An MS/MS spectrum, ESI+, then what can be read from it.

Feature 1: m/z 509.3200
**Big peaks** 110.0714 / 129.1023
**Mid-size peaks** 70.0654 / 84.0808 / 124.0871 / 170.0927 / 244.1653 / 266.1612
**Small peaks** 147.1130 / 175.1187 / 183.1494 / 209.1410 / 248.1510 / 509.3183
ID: C23H41N8O5+; most likely C23H40N8O5 as [M+H]+. No structure assigned. Likely class: Polypeptides. Retention time: 18 s.
Chance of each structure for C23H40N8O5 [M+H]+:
  NCCCCC(NC(=O)C1CCCN1C(=O)C(CCCCN)NC(=O)C(N)Cc1cnc[nH]1)C(=O)O (in silico), p=16%
  NCCCCC(NC(=O)C(N)Cc1cnc[nH]1)C(=O)NC(CCCCN)C(=O)N1CCCC1C(=O)O (in silico), p=3%
  none of these, p=81%
Annotated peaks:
  70.0654 = C4H8N+
  84.0808 = C5H10N+
  110.0714 = C5H8N3+
  124.0871 = C6H10N3+
  147.1130 = C6H15N2O2+
  170.0927 = C7H12N3O2+
  175.1187 = C6H15N4O2+
  183.1494 = C10H19N2O+
  209.1410 = C12H19NO2+•
  244.1653 = C11H22N3O3+
  248.1510 = C12H18N5O+
  266.1612 = C12H20N5O2+
  509.3183 = C23H41N8O5+ (precursor)

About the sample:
Species: Mus musculus
Instrument: Q Exactive
This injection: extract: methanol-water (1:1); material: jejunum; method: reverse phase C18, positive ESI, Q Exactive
Dataset: ABX 3D Mouse Plates 1-16
Tags: 3DMouse
Repository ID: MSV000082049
